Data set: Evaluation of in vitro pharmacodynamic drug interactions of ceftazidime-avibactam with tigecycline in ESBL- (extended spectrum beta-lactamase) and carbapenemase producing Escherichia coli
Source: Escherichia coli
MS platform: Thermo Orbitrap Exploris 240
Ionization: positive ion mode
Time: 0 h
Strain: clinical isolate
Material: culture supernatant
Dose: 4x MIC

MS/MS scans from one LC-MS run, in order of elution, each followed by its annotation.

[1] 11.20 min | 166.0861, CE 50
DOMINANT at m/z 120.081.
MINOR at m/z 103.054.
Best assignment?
Putatively Phenylalanine (C9H11NO2, [M+H]+): NC(Cc1ccccc1)C(=O)O Regioisomers cannot be ruled out by MS2.
Peaks:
  m/z 103.054 C8H7+ (loss of CH5NO2)
  m/z 120.081 C8H10N+ (loss of CH2O2)

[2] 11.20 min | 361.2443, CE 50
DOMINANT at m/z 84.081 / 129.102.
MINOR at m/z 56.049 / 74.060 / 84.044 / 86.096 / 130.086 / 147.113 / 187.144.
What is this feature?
Likely formula C16H32N4O5 ([M+H]+, ion C16H33N4O5+).
Chance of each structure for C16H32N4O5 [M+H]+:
  Thr-Lys-Leu, CC(C)CC(NC(=O)C(CCCCN)NC(=O)C(N)C(C)O)C(=O)O (0.27)
  Thr-Lys-Ile, CCC(C)C(NC(=O)C(CCCCN)NC(=O)C(N)C(C)O)C(=O)O (0.05)
  none of these (0.68)
Peaks:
  m/z 56.049 C3H6N+
  m/z 74.060 C3H8NO+
  m/z 84.044 C4H6NO+
  m/z 84.081 C5H10N+
  m/z 86.096 C5H12N+
  m/z 129.102 C6H13N2O+
  m/z 130.086 C6H12NO2+
  m/z 147.113 C6H15N2O2+
  m/z 187.144 C9H19N2O2+

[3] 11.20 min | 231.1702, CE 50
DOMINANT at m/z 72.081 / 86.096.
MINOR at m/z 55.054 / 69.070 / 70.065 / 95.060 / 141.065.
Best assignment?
C11H22N2O3, [M+H]+: ValylIsoleucine or an isomer (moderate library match). CCC(C)C(NC(=O)C(N)C(C)C)C(=O)O.
Peaks:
  m/z 55.054 C4H7+
  m/z 70.065 C4H8N+
  m/z 72.081 C4H10N+
  m/z 86.096 C5H12N+

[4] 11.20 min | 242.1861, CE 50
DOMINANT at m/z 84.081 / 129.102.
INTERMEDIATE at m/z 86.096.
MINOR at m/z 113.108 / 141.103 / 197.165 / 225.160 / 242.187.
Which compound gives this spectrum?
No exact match. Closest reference: H-Lys-Leu-OH, CC(C)CC(NC(=O)C(N)CCCCN)C(=O)O ([M+H]+ 260.1969), shifted by -18.0106 (-H2O). (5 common, 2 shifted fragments) Ion formula C12H24N3O2+. Suggests water lost: an anhydro form, or an in-source dehydration ion of the same compound. The scaffold is a hypothesis.
Peaks:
  m/z 84.081 C5H10N+
  m/z 86.096 C5H12N+
  m/z 129.102 C6H13N2O+
  m/z 197.165 C11H21N2O+ (loss of CH3NO)
  m/z 225.160 C12H21N2O2+ (loss of NH3)
  m/z 242.187 precursor

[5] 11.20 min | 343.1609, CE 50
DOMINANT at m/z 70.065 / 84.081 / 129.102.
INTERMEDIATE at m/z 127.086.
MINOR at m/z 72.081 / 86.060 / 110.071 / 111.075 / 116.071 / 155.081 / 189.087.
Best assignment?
Likely formula C14H22N4O6 ([M+H]+, ion C14H23N4O6+).
Chance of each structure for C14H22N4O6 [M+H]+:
  NCC(=O)N1CCCC1C(=O)NCC(=O)N1CC(O)CC1C(=O)O (0.10)
  NCC(=O)N1CCCC1C(=O)N1CC(O)CC1C(=O)NCC(=O)O (in silico) (0.07)
  none of these (0.83)
Peaks:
  m/z 70.065 C4H8N+
  m/z 72.081 C4H10N+
  m/z 84.081 C5H10N+
  m/z 86.060 C4H8NO+
  m/z 110.071 C5H8N3+
  m/z 116.071 C5H10NO2+
  m/z 127.086 C6H11N2O+
  m/z 129.102 C6H13N2O+
  m/z 155.081 C7H11N2O2+
  m/z 189.087 C7H13N2O4+

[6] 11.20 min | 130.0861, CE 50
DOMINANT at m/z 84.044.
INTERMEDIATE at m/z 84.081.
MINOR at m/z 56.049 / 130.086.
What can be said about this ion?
Likely formula C6H11NO2 ([M+H]+, ion C6H12NO2+). Likely class: Carboxylic acids and derivatives.
Chance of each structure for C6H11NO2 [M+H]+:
  Pipecolic acid, O=C(O)C1CCCCN1 (0.34)
  none of these (0.66)
Peaks:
  m/z 56.049 C3H6N+ (loss of C3H6O2)
  m/z 84.044 C4H6NO+ (loss of C2H6O)
  m/z 84.081 C5H10N+ (loss of CH2O2)
  m/z 130.086 precursor

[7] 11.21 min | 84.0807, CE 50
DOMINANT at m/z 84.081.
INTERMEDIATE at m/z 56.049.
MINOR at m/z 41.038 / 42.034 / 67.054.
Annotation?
Composition C5H10N+; not identified further.
Chance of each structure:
  Prolinol, OCC1CCCN1 as [M+H-H2O]+ (0.26)
  piperidin-3-ol, OC1CCCNC1 as [M+H-H2O]+ (0.10)
  Tetrahydropyridine, C1=CNCCC1 as [M+H]+ (0.05)
  none of these (0.59)
Peaks:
  m/z 41.038 C3H5+ (loss of C2H5N)
  m/z 42.034 C2H4N+ (loss of C3H6)
  m/z 56.049 C3H6N+ (loss of C2H4)
  m/z 67.054 C5H7+ (loss of NH3)
  m/z 84.081 precursor

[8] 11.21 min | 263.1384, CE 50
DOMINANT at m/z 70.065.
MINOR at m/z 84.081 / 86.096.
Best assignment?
Likely formula C14H18N2O3 ([M+H]+, ion C14H19N2O3+).
Chance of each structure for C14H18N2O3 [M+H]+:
  Prolylyphenylalanine, O=C(O)C(Cc1ccccc1)NC(=O)C1CCCN1 (0.16)
  none of these (0.84)
Peaks:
  m/z 70.065 C4H8N+
  m/z 84.081 C5H10N+
  m/z 86.096 C5H12N+

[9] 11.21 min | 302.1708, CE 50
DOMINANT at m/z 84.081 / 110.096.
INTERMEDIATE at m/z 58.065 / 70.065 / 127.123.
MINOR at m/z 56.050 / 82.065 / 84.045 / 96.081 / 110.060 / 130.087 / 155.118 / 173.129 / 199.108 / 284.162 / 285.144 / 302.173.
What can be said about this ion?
Likely formula C13H23N3O5 ([M+H]+, ion C13H24N3O5+). Likely class: Carboxylic acids and derivatives.
Peaks:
  m/z 56.050 C3H6N+
  m/z 58.065 C3H8N+
  m/z 70.065 C4H8N+
  m/z 82.065 C5H8N+
  m/z 84.045 C4H6NO+
  m/z 84.081 C5H10N+
  m/z 96.081 C6H10N+
  m/z 110.060 C6H8NO+
  m/z 110.096 C7H12N+
  m/z 127.123 C7H15N2+
  m/z 130.087 C6H12NO2+
  m/z 155.118 C8H15N2O+
  m/z 173.129 C8H17N2O2+
  m/z 199.108 C9H15N2O3+
  m/z 285.144 C13H21N2O5+ (loss of NH3)
  m/z 302.173 precursor

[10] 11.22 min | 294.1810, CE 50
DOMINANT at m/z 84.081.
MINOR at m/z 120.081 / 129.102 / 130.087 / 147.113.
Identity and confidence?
Likely formula C15H23N3O3 ([M+H]+, ion C15H24N3O3+). Likely class: Carboxylic acids and derivatives.
Chance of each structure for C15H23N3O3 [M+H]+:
  Lysylphenylalanine, NCCCCC(N)C(=O)NC(Cc1ccccc1)C(=O)O (0.53)
  phenylalanyllysine, NCCCCC(NC(=O)C(N)Cc1ccccc1)C(=O)O (0.06)
  none of these (0.41)
Peaks:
  m/z 84.081 C5H10N+
  m/z 120.081 C8H10N+
  m/z 129.102 C6H13N2O+
  m/z 130.087 C6H12NO2+
  m/z 147.113 C6H15N2O2+

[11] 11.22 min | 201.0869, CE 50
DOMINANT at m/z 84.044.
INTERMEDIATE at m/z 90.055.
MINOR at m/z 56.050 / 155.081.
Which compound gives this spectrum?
Composition C8H13N2O4+; not identified further.
Chance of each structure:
  2-[[(2S)-5-oxopyrrolidine-2-carbonyl]amino]propanoic acid, CC(NC(=O)C1CCC(=O)N1)C(=O)O as [M+H]+ (0.39)
  r-glutamyl alanine, CC(NC(=O)C(N)CCC(=O)O)C(=O)O as [M+H-H2O]+ (0.10)
  none of these (0.51)
Peaks:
  m/z 56.050 C3H6N+
  m/z 84.044 C4H6NO+
  m/z 90.055 C3H8NO2+
  m/z 155.081 C7H11N2O2+ (loss of CH2O2)

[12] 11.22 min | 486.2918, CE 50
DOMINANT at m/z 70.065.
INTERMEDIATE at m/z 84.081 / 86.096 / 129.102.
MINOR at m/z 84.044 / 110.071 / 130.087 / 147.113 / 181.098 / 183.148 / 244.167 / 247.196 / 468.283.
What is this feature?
Likely formula C22H39N5O7 ([M+H]+, ion C22H40N5O7+).
Peaks:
  m/z 70.065 C4H8N+
  m/z 84.044 C4H6NO+
  m/z 84.081 C5H10N+
  m/z 86.096 C5H12N+
  m/z 110.071 C5H8N3+
  m/z 129.102 C6H13N2O+
  m/z 130.087 C6H12NO2+
  m/z 147.113 C6H15N2O2+
  m/z 181.098 C9H13N2O2+
  m/z 183.148 C10H19N2O+
